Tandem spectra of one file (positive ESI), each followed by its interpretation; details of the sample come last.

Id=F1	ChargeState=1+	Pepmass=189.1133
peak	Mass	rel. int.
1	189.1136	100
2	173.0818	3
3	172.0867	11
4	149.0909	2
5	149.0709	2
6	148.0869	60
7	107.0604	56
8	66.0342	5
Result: Composition C10H13N4+; not identified further. Confidence 0.99. RT = 710 s.
Peaks:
  m/z 66.0342 C4H4N+
  m/z 107.0604 C6H7N2+
  m/z 148.0869 C8H10N3+
  m/z 172.0867 C10H10N3+
  m/z 173.0818 C9H9N4+
  m/z 189.1136 C10H13N4+ (precursor)

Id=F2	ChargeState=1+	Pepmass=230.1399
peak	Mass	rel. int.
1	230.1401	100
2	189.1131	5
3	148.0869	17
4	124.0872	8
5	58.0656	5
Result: Composition C12H16N5+; not identified further. Confidence 0.97. RT = 706 s.
Peaks:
  m/z 58.0656 C3H8N+
  m/z 124.0872 C6H10N3+
  m/z 148.0869 C8H10N3+
  m/z 189.1131 C10H13N4+
  m/z 230.1401 C12H16N5+ (precursor)

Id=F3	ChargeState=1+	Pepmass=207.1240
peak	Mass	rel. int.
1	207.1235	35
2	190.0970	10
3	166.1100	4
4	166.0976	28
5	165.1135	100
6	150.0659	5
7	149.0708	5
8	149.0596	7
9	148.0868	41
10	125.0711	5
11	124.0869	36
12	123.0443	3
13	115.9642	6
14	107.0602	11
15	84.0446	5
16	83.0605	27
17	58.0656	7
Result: Composition C10H15N4O+; not identified further. Confidence 1.00. RT = 708 s.
Peaks:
  m/z 58.0656 C3H8N+
  m/z 83.0605 C4H7N2+
  m/z 84.0446 C4H6NO+
  m/z 107.0602 C6H7N2+
  m/z 124.0869 C6H10N3+
  m/z 125.0711 C6H9N2O+
  m/z 148.0868 C8H10N3+
  m/z 149.0708 C8H9N2O+
  m/z 150.0659 C7H8N3O+
  m/z 165.1135 C8H13N4+
  m/z 166.0976 C8H12N3O+
  m/z 190.0970 C10H12N3O+
  m/z 207.1235 C10H15N4O+ (precursor)

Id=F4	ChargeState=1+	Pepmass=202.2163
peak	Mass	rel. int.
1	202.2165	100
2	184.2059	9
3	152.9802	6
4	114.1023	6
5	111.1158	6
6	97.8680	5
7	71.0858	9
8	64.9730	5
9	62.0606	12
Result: Composition C12H28NO+; not identified further. Confidence 0.96. RT = 258 s.
Ranked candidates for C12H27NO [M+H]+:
  2-(dipentylamino)ethanol, CCCCCN(CCO)CCCCC (0.07)
  2-(8-methylnonylamino)ethanol, CC(C)CCCCCCCNCCO (0.04)
  none of these (0.89)
Peaks:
  m/z 62.0606 C2H8NO+
  m/z 71.0858 C5H11+
  m/z 184.2059 C12H26N+
  m/z 202.2165 C12H28NO+ (precursor)

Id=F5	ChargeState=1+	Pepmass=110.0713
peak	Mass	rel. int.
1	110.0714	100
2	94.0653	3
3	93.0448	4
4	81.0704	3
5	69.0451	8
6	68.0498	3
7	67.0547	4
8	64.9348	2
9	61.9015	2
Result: Composition C5H8N3+; not identified further. Confidence 1.00. RT = 602 s.
Peaks:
  m/z 68.0498 C4H6N+
  m/z 69.0451 C3H5N2+
  m/z 93.0448 C5H5N2+
  m/z 110.0714 C5H8N3+ (precursor)

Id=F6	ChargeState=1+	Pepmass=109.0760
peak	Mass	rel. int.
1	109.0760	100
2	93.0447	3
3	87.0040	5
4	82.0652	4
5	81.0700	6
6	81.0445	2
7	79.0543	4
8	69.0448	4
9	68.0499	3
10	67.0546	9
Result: Composition C6H9N2+; not identified further. Confidence 1.00. RT = 570 s.
Peaks:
  m/z 67.0546 C5H7+
  m/z 68.0499 C4H6N+
  m/z 69.0448 C3H5N2+
  m/z 81.0445 C4H5N2+
  m/z 82.0652 C5H8N+
  m/z 93.0447 C5H5N2+
  m/z 109.0760 C6H9N2+ (precursor)

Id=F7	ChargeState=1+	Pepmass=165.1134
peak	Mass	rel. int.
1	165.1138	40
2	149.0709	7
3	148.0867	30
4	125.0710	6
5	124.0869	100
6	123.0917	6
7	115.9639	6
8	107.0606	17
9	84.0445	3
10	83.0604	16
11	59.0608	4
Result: Composition C8H13N4+; not identified further. Confidence 1.00. RT = 706 s.
Peaks:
  m/z 83.0604 C4H7N2+
  m/z 107.0606 C6H7N2+
  m/z 123.0917 C7H11N2+
  m/z 124.0869 C6H10N3+
  m/z 148.0867 C8H10N3+
  m/z 165.1138 C8H13N4+ (precursor)

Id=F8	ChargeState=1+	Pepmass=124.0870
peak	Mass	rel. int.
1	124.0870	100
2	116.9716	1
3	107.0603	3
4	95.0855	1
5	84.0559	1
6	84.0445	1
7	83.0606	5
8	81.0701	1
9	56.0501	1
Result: Composition C6H10N3+; not identified further. Likely class: Diazines. Confidence 1.00. RT = 542 s.
Peaks:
  m/z 56.0501 C3H6N+
  m/z 83.0606 C4H7N2+
  m/z 84.0559 C3H6N3+
  m/z 107.0603 C6H7N2+
  m/z 124.0870 C6H10N3+ (precursor)

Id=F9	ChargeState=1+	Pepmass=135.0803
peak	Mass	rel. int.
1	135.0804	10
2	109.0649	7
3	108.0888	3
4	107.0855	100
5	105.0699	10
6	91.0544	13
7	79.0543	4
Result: Composition C9H11O+; not identified further. Likely class: Benzene and substituted derivatives. Confidence 1.00. RT = 331 s.
Peaks:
  m/z 91.0544 C7H7+
  m/z 105.0699 C8H9+
  m/z 107.0855 C8H11+
  m/z 109.0649 C7H9O+
  m/z 135.0804 C9H11O+ (precursor)

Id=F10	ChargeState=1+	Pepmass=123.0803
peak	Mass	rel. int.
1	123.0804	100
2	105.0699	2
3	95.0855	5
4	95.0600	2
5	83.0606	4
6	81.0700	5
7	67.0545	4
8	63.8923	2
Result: C8H11O+; most likely C8H10O as [M+H]+. No structure assigned. Likely class: Phenols. Confidence 0.97. RT = 577 s.
Ranked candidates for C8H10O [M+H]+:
  3,4-Xylenol, Cc1ccc(O)cc1C (0.08)
  2,6-Xylenol, Cc1cccc(C)c1O (0.06)
  4-Ethylphenol, CCc1ccc(O)cc1 (0.05)
  2,4-dimethylphenol, Cc1ccc(O)c(C)c1 (0.04)
  2,3-dimethylphenol, Cc1cccc(O)c1C (0.04)
  none of these (0.73)
Peaks:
  m/z 67.0545 C5H7+
  m/z 81.0700 C6H9+
  m/z 95.0855 C7H11+
  m/z 105.0699 C8H9+
  m/z 123.0804 C8H11O+ (precursor)

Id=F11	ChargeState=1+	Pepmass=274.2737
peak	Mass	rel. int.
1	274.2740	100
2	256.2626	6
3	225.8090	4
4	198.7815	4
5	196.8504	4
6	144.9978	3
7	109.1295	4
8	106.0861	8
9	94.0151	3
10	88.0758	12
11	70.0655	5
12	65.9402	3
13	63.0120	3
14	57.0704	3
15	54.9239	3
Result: C16H36NO2+; most likely C16H35NO2 as [M+H]+. No structure assigned. Confidence 0.94. RT = 706 s.
Ranked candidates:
  Lauryldiethanolamine, CCCCCCCCCCCCN(CCO)CCO as [M+H]+ (0.44)
  Palmitic acid, CCCCCCCCCCCCCCCC(=O)O as [M+NH4]+ (0.42)
  none of these (0.14)
Peaks:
  m/z 57.0704 C4H9+
  m/z 70.0655 C4H8N+
  m/z 88.0758 C4H10NO+
  m/z 106.0861 C4H12NO2+
  m/z 256.2626 C16H34NO+
  m/z 274.2740 C16H36NO2+ (precursor)

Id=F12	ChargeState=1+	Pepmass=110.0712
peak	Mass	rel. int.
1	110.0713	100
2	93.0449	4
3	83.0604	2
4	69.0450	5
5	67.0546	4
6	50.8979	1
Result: Composition C5H8N3+; not identified further. Confidence 1.00. RT = 632 s.
Peaks:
  m/z 69.0450 C3H5N2+
  m/z 83.0604 C4H7N2+
  m/z 93.0449 C5H5N2+
  m/z 110.0713 C5H8N3+ (precursor)

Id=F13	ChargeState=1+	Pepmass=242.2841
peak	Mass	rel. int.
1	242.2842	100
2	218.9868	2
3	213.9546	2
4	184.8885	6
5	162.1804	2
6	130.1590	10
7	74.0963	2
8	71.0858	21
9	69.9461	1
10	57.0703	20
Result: Composition C16H36N+; not identified further. Likely class: Organonitrogen compounds. Confidence 1.00. RT = 712 s.
Peaks:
  m/z 57.0703 C4H9+
  m/z 71.0858 C5H11+
  m/z 74.0963 C4H12N+
  m/z 130.1590 C8H20N+
  m/z 242.2842 C16H36N+ (precursor)

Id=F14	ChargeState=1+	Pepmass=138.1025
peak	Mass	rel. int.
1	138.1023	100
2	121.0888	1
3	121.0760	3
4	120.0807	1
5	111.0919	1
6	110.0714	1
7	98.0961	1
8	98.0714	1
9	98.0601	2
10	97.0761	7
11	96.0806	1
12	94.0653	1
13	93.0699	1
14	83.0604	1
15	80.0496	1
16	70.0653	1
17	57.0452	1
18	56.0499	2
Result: Composition C7H12N3+; not identified further. Confidence 1.00. RT = 709 s.
Peaks:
  m/z 56.0499 C3H6N+
  m/z 57.0452 C2H5N2+
  m/z 70.0653 C4H8N+
  m/z 80.0496 C5H6N+
  m/z 83.0604 C4H7N2+
  m/z 94.0653 C6H8N+
  m/z 96.0806 C6H10N+
  m/z 97.0761 C5H9N2+
  m/z 98.0714 C4H8N3+
  m/z 98.0961 C6H12N+
  m/z 110.0714 C5H8N3+
  m/z 111.0919 C6H11N2+
  m/z 121.0760 C7H9N2+
  m/z 138.1023 C7H12N3+ (precursor)

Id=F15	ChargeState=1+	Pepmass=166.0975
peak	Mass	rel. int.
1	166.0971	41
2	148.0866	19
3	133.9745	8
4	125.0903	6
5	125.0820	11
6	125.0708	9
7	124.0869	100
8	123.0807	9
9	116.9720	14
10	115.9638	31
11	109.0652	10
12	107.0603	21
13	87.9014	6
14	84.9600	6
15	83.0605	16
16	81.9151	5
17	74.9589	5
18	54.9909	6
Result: C8H12N3O+; most likely C8H11N3O as [M+H]+. No structure assigned. Confidence 0.93. RT = 528 s.
Peaks:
  m/z 83.0605 C4H7N2+
  m/z 107.0603 C6H7N2+
  m/z 109.0652 C7H9O+
  m/z 124.0869 C6H10N3+
  m/z 125.0708 C6H9N2O+
  m/z 148.0866 C8H10N3+
  m/z 166.0971 C8H12N3O+ (precursor)

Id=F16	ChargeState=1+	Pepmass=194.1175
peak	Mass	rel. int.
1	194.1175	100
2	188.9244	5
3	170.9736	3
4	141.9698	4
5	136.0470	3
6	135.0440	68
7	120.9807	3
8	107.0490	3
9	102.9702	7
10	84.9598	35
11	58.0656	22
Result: Composition C11H16NO2+; not identified further. Confidence 1.00. RT = 737 s.
Ranked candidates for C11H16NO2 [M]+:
  (4-carboxyphenyl)methyl-trimethylazanium, C[N+](C)(C)Cc1ccc(C(=O)O)cc1 (0.33)
  (3-carboxyphenyl)methyl-trimethylazanium, C[N+](C)(C)Cc1cccc(C(=O)O)c1 (0.05)
  none of these (0.62)
Peaks:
  m/z 58.0656 C3H8N+
  m/z 107.0490 C7H7O+
  m/z 135.0440 C8H7O2+
  m/z 194.1175 C11H16NO2+ (precursor)

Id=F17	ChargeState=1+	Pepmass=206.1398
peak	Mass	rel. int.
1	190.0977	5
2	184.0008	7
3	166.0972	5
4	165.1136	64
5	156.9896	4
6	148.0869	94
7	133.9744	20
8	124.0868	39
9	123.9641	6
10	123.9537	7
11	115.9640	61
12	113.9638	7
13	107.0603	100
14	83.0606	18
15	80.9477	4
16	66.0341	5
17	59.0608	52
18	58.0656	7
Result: Composition C10H16N5+; not identified further. Confidence 0.90. RT = 711 s.
Peaks:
  m/z 58.0656 C3H8N+
  m/z 59.0608 C2H7N2+
  m/z 66.0341 C4H4N+
  m/z 83.0606 C4H7N2+
  m/z 107.0603 C6H7N2+
  m/z 124.0868 C6H10N3+
  m/z 148.0869 C8H10N3+
  m/z 165.1136 C8H13N4+

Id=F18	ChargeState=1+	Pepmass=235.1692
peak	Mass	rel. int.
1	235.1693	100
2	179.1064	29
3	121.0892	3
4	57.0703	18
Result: C15H23O2+; most likely C15H22O2 as [M+H]+. No structure assigned. Confidence 0.90. RT = 374 s.
Ranked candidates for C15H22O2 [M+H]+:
  3,5-Ditert-butyl-4-hydroxybenzaldehyde, CC(C)(C)c1cc(C=O)cc(C(C)(C)C)c1O (0.32)
  3,5-Di-tert-butylsalicylaldehyde, CC(C)(C)c1cc(C=O)c(O)c(C(C)(C)C)c1 (0.11)
  none of these (0.57)
Peaks:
  m/z 57.0703 C4H9+
  m/z 179.1064 C11H15O2+
  m/z 235.1693 C15H23O2+ (precursor)

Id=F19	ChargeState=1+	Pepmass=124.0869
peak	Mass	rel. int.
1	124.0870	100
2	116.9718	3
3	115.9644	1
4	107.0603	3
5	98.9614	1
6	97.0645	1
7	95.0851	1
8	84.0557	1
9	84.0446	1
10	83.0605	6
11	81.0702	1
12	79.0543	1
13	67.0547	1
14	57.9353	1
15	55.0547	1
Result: Composition C6H10N3+; not identified further. Likely class: Diazines. Confidence 1.00. RT = 512 s.
Peaks:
  m/z 55.0547 C4H7+
  m/z 67.0547 C5H7+
  m/z 83.0605 C4H7N2+
  m/z 84.0557 C3H6N3+
  m/z 107.0603 C6H7N2+
  m/z 124.0870 C6H10N3+ (precursor)

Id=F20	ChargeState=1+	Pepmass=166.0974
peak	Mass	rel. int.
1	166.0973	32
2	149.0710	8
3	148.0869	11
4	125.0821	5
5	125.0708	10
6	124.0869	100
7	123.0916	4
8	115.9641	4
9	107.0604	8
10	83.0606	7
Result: Composition C8H12N3O+; not identified further. Confidence 0.99. RT = 706 s.
Peaks:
  m/z 83.0606 C4H7N2+
  m/z 107.0604 C6H7N2+
  m/z 124.0869 C6H10N3+
  m/z 125.0708 C6H9N2O+
  m/z 148.0869 C8H10N3+
  m/z 149.0710 C8H9N2O+
  m/z 166.0973 C8H12N3O+ (precursor)

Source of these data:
Instrument: Q Exactive
Run type: pooled QC
Method: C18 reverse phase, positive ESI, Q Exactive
Title: SD Zoo - Rhino fecal samples 2019
MassIVE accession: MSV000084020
